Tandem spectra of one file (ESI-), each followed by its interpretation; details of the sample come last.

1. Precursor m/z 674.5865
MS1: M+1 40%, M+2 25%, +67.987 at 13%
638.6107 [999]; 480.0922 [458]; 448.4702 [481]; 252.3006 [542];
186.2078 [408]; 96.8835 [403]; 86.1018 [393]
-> Unassigned. tR 13.1 min. Energy setting: 30.

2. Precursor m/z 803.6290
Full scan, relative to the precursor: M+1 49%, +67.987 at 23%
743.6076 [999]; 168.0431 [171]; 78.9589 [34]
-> [M+HCOO]- of SM 38:1;O2, C43H87N2O6P. Estimated probability 0.99. tR 13.0 min. Energy setting: 30.
Annotated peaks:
168.0431 C4H11NO4P-
743.6076 C42H84N2O6P- loss of C2H4O2

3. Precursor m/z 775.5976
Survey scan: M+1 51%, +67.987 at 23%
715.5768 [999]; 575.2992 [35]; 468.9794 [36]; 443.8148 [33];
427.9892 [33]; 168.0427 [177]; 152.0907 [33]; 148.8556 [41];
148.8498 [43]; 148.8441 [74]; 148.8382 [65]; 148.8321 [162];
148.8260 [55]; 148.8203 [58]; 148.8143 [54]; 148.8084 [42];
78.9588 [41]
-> Fragments are those of a sphingomyelin. Mass fits SM 36:1;O2, C41H83N2O6P, as [M+HCOO]-. tR 13.0 min. Energy setting: 30.
Annotated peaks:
78.9588 O3P-
168.0427 C4H11NO4P-
715.5768 C40H80N2O6P- loss of C2H4O2

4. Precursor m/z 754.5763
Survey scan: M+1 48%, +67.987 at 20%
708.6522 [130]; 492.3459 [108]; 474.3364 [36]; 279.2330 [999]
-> [M-H]- of PE O-38:3, C43H82NO7P. Estimated probability 0.91. tR 13.1 min. Energy setting: 30.
Annotated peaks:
279.2330 C18H31O2-
492.3459 C25H51NO6P-

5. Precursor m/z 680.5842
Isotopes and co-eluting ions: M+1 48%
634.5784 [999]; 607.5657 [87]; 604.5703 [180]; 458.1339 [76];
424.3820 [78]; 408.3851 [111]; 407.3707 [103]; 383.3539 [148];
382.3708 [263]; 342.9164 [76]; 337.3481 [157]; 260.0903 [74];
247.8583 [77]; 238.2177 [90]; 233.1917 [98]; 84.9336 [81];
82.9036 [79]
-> Composition C41H78NO6-; not identified further. Class: Fatty Acyls. Estimated probability 1.00. tR 13.0 min. Energy setting: 30.
Annotated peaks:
233.1917 C16H25O-
238.2177 C15H28NO-
337.3481 C23H45O-
382.3708 C24H48NO2-
383.3539 C24H47O3-
408.3851 C26H50NO2-
424.3820 C26H50NO3-
604.5703 C39H74NO3- loss of C2H4O3
607.5657 C39H75O4- loss of C2H3NO2
634.5784 C40H76NO4- loss of CH2O2

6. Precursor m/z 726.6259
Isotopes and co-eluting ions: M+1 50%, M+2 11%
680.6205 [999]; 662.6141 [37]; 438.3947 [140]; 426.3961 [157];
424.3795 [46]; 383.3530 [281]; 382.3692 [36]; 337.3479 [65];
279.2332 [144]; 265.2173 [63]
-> Composition C43H84NO7-; not identified further. Class: Sphingolipids. Estimated probability 1.00. tR 13.0 min. Energy setting: 30.
Annotated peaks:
265.2173 C17H29O2-
279.2332 C18H31O2-
337.3479 C23H45O-
383.3530 C24H47O3-
424.3795 C26H50NO3-
426.3961 C26H52NO3-
438.3947 C27H52NO3-
680.6205 C42H82NO5- loss of CH2O2

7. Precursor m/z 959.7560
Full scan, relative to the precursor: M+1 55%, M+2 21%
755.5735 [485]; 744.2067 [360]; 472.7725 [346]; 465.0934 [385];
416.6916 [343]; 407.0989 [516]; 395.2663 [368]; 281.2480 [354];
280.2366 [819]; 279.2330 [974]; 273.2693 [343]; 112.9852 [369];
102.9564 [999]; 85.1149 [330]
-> Unknown. tR 13.0 min. Energy setting: 30.

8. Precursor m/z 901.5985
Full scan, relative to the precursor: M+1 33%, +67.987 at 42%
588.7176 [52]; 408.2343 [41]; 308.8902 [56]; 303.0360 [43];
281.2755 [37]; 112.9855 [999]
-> Unassigned. tR 13.0 min. Energy setting: 30.

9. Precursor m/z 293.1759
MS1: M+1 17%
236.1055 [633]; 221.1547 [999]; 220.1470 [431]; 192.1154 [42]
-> Level 4: C17H25O4-. tR 13.1 min. Energy setting: 30.
Annotated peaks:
220.1470 C14H20O2-•
221.1547 C14H21O2- loss of C3H4O2
236.1055 C13H16O4-•

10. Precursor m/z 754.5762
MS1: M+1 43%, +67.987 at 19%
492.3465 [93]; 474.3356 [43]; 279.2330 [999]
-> [M-H]- of PE O-38:3, C43H82NO7P. Estimated probability 0.92. tR 13.0 min. Energy setting: 30.
Annotated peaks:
279.2330 C18H31O2-
474.3356 C25H49NO5P-
492.3465 C25H51NO6P-

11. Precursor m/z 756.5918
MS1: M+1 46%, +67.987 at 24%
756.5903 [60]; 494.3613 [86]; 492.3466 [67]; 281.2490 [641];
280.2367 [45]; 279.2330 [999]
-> C43H83NO7P-; most likely C43H84NO7P as [M-H]-. No structure assigned. Class: Glycerophospholipids. Estimated probability 0.99. tR 13.1 min. Energy setting: 30.
Annotated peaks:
279.2330 C18H31O2-
281.2490 C18H33O2-
492.3466 C25H51NO6P-
494.3613 C25H53NO6P-
756.5903 C43H83NO7P- (precursor)

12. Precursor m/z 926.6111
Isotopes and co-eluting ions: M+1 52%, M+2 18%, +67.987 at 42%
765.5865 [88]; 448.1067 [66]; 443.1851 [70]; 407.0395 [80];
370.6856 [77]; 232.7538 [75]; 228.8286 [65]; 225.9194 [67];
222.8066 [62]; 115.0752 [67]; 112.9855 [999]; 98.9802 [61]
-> Composition C48H90NNaO12P-; not identified further. This ion alone may not settle the call. Estimated probability 0.97. tR 13.0 min. Energy setting: 30.
Annotated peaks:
112.9855 C2H2NaO4-

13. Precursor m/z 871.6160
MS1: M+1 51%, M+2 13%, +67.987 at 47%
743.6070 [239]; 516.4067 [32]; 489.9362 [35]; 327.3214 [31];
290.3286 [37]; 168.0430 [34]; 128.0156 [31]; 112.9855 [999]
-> Composition C45H89N2NaO10P-; not identified further. This ion alone may not settle the call. Estimated probability 0.93. tR 13.0 min. Energy setting: 30.
Annotated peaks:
112.9855 C2H2NaO4-

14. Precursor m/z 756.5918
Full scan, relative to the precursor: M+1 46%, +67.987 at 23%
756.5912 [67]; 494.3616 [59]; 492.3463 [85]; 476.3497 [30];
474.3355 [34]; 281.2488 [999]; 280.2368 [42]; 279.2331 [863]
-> Composition C43H83NO7P-; not identified further. Class: Glycerophospholipids. Estimated probability 1.00. tR 13.0 min. Energy setting: 30.
Annotated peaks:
279.2331 C18H31O2-
281.2488 C18H33O2-
492.3463 C25H51NO6P-
494.3616 C25H53NO6P-
756.5912 C43H83NO7P- (precursor)

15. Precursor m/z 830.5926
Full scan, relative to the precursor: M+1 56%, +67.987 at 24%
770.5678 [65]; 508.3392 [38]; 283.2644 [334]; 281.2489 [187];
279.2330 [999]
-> Fragments are those of a phosphatidylcholine. Mass fits PC 36:2, C44H84NO8P, as [M+HCOO]-. tR 13.0 min. Energy setting: 30.
Annotated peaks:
279.2330 C18H31O2-
281.2489 C18H33O2-
283.2644 C18H35O2-
770.5678 C43H81NO8P- loss of C2H4O2

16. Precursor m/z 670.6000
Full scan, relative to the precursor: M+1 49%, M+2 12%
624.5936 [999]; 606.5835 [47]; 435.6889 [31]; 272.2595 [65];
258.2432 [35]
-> Composition C40H80NO6-; not identified further. Estimated probability 1.00. tR 13.0 min. Energy setting: 30.
Annotated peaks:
272.2595 C16H34NO2-
606.5835 C39H76NO3- loss of CH2O2 + H2O
624.5936 C39H78NO4- loss of CH2O2

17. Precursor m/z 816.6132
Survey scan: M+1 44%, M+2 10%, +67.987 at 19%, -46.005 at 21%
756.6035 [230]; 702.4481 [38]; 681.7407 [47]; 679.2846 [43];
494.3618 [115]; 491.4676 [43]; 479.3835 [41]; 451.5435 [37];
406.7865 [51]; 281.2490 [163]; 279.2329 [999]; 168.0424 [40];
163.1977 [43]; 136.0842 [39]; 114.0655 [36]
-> Composition C45H87NO9P-; not identified further. Class: Glycerophospholipids. Estimated probability 1.00. tR 13.1 min. Energy setting: 30.
Annotated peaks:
168.0424 C4H11NO4P-
279.2329 C18H31O2-
281.2490 C18H33O2-
494.3618 C25H53NO6P-

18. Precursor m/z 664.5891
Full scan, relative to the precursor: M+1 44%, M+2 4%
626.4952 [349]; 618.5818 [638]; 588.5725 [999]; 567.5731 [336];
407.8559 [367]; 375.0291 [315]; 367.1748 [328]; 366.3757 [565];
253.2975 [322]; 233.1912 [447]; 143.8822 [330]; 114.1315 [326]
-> Composition C41H78NO5-; not identified further. Estimated probability 0.95. tR 13.1 min. Energy setting: 30.
Annotated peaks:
233.1912 C16H25O-
366.3757 C24H48NO-
567.5731 C37H75O3- loss of C4H3NO2
588.5725 C39H74NO2- loss of C2H4O3
618.5818 C40H76NO3- loss of CH2O2

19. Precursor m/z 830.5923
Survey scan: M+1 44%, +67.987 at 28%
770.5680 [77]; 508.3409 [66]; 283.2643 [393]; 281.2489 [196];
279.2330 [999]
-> PC 36:2, C44H84NO8P, [M+HCOO]-; phosphatidylcholine by its class-specific fragments. tR 13.1 min. Energy setting: 30.
Annotated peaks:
279.2330 C18H31O2-
281.2489 C18H33O2-
283.2643 C18H35O2-
508.3409 C25H51NO7P-
770.5680 C43H81NO8P- loss of C2H4O2

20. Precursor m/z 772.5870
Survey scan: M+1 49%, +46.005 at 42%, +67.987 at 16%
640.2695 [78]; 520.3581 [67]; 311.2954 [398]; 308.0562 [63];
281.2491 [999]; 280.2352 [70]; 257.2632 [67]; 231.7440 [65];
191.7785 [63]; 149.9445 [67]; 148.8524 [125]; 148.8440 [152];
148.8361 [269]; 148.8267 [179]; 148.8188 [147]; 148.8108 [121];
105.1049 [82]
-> C43H83NO8P-; most likely C43H84NO8P as [M-H]-. No structure assigned. Class: Glycerophospholipids. Estimated probability 1.00. tR 13.0 min. Energy setting: 30.
Annotated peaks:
281.2491 C18H33O2-
311.2954 C20H39O2-

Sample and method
Sample origin: Helicoverpa armigera
MS platform: Thermo Fusion Tribrid Orbitrap
Preparation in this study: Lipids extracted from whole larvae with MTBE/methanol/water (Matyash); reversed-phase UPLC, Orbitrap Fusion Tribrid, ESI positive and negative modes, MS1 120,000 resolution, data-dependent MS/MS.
This injection: treatment: artificial diet (control); material: whole larvae; medium: artificial diet; time: mid response (12-24 h); method: negative mode
Data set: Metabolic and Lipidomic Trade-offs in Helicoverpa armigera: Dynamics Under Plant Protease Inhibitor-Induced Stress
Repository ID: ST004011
